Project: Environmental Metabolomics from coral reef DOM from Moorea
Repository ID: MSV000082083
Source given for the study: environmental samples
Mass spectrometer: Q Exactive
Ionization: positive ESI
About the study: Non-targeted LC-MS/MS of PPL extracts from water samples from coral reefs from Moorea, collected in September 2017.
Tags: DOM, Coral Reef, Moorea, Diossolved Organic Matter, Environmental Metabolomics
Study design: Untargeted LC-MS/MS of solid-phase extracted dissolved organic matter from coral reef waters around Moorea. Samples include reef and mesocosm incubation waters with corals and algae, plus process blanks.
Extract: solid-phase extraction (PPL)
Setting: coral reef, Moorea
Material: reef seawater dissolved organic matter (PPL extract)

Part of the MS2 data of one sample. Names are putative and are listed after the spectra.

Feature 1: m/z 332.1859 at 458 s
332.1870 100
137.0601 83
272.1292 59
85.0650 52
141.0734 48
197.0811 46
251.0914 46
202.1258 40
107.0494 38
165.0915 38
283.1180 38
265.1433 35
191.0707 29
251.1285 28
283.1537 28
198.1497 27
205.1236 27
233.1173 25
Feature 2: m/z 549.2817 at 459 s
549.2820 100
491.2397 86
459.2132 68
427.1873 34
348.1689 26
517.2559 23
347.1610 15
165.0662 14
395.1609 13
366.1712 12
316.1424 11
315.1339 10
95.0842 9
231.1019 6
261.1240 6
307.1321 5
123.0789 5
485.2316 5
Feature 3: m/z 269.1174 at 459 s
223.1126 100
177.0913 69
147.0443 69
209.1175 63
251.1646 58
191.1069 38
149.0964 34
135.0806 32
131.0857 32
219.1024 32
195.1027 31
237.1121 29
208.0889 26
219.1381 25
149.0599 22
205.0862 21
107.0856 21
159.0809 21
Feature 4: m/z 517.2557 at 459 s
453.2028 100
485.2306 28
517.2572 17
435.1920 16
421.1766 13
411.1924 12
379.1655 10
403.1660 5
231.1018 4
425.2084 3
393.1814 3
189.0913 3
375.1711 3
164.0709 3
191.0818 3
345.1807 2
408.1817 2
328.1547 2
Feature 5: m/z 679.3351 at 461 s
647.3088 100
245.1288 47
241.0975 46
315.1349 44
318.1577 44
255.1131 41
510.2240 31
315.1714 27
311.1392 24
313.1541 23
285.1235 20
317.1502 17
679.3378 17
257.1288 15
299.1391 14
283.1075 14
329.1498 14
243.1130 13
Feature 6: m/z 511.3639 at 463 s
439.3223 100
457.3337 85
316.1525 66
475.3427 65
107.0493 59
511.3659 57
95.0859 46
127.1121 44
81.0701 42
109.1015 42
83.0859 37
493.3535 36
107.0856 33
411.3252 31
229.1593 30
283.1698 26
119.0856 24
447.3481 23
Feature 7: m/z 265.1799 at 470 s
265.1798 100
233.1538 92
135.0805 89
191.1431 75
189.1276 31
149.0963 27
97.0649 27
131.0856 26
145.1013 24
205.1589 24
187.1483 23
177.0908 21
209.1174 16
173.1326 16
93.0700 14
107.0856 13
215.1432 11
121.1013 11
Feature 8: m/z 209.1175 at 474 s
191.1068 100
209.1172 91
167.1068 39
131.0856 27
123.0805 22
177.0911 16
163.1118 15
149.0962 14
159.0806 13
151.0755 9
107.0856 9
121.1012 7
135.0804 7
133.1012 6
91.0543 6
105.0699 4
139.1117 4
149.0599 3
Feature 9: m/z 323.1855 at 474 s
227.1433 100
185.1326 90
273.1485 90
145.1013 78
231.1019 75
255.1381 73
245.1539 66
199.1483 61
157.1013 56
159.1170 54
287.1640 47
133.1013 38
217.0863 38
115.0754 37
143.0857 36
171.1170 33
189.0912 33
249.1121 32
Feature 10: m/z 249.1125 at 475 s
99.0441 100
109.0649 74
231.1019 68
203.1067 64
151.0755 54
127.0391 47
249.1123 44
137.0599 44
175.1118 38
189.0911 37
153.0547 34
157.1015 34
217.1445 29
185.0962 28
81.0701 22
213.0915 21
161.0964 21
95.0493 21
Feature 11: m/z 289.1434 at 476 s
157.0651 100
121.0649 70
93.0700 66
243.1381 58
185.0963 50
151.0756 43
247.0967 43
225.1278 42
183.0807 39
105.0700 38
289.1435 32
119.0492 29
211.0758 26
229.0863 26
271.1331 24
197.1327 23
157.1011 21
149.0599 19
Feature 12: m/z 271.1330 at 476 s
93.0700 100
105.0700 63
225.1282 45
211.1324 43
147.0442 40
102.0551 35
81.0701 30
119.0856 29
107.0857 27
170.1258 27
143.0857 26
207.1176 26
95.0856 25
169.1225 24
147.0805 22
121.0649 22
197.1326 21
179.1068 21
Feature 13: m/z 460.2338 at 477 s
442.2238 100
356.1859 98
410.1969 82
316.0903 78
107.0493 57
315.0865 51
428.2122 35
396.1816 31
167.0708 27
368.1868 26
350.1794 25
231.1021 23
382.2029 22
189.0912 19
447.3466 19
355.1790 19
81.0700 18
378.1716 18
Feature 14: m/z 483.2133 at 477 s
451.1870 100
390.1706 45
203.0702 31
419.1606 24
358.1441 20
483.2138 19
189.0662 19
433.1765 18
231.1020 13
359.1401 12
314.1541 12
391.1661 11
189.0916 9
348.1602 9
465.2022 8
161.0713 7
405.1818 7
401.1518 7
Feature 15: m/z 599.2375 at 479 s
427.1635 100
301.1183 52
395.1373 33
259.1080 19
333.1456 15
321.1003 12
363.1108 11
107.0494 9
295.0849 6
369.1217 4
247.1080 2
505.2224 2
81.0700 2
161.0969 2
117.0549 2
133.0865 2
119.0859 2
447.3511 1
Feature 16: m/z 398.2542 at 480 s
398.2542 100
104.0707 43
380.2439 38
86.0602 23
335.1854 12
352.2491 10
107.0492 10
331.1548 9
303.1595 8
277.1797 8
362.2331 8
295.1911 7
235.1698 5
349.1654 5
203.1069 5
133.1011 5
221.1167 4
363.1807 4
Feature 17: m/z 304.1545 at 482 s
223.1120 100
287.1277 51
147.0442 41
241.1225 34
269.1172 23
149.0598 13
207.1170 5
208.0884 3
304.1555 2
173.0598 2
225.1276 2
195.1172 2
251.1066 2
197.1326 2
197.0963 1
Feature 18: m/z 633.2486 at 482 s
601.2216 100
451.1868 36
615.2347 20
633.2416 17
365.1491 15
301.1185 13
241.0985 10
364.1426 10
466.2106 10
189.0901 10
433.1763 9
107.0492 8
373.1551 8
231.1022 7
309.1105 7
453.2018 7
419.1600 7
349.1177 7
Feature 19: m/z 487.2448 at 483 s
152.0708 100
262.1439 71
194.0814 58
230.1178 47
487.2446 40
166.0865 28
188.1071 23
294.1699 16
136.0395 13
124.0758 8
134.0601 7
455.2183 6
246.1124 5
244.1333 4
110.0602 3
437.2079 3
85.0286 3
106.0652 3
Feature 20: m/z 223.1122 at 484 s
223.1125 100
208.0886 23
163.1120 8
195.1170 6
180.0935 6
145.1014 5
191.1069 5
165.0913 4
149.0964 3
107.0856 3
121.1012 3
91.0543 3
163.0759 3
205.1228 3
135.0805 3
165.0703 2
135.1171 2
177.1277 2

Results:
1 (332.1859): Ion formula C19H26NO4+; adduct and structure open.
2 (549.2817): Unknown.
3 (269.1174): Assigned ions: 223.1126 C16H15O+, 177.0913 C11H13O2+, 147.0443 C9H7O2+. Ion formula C17H17O3+; adduct and structure open. Confidence 1.00.
4 (517.2557): No annotation.
5 (679.3351): Unknown.
6 (511.3639): C29H51O7+; most likely C29H50O7 as [M+H]+. No structure assigned. Likely class: Steroids and steroid derivatives.
7 (265.1799): C16H25O3+; most likely C16H24O3 as [M+H]+. No structure assigned. Confidence 0.74.
8 (209.1175): Ion formula C12H17O3+; adduct and structure open.
9 (323.1855): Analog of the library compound (COC(=O)C1=CC(O)C23OC1CC2(C)CCC(C(C)C)O3); mass difference +26.0157, +C2H2. (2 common, 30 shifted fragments) So [M+H]+ of C18H26O5. The formula is firmer than the structure.
10 (249.1125): Fragments: 231.1019 C14H15O3+, 203.1067 C13H15O2+, 151.0755 C9H11O2+, 127.0391 C6H7O3+, 109.0649 C7H9O+, 99.0441 C5H7O2+. Ion formula C14H17O4+; adduct and structure open. Confidence 1.00. Possibly an in-source product of 9.
11 (289.1434): Ion formula C17H21O4+; adduct and structure open. Confidence 0.99.
12 (271.1330): Peaks explained: 105.0700 C8H9+, 93.0700 C7H9+. Ion formula C17H19O3+; adduct and structure open. Confidence 1.00.
13 (460.2338): Tentative composition C25H34NO7+.
14 (483.2133): C26H31N2O7+; most likely C26H30N2O7 as [M+H]+. No structure assigned.
15 (599.2375): Unknown.
16 (398.2542): Fragment formulas: 380.2439 C21H34NO5+, 335.1854 C19H27O5+, 104.0707 C4H10NO2+, 86.0602 C4H8NO+. Ion formula C21H36NO6+; adduct and structure open. Confidence 0.99.
17 (304.1545): C17H22NO4+; most likely C17H18O4 as [M+NH4]+. No structure assigned.
18 (633.2486): Ion C30H36F3N6O4S+; neutral C30H35F3N6O4S, RDBE 15; structure open.
19 (487.2448): Fragment formulas: 262.1439 C15H20NO3+, 194.0814 C10H12NO3+, 152.0708 C8H10NO2+. Ion formula C26H35N2O7+; adduct and structure open. Confidence 0.98.
20 (223.1122): Ion formula C16H15O+; adduct and structure open. Co-elutes with 17, which gives this ion as a fragment: possibly formed in the source.
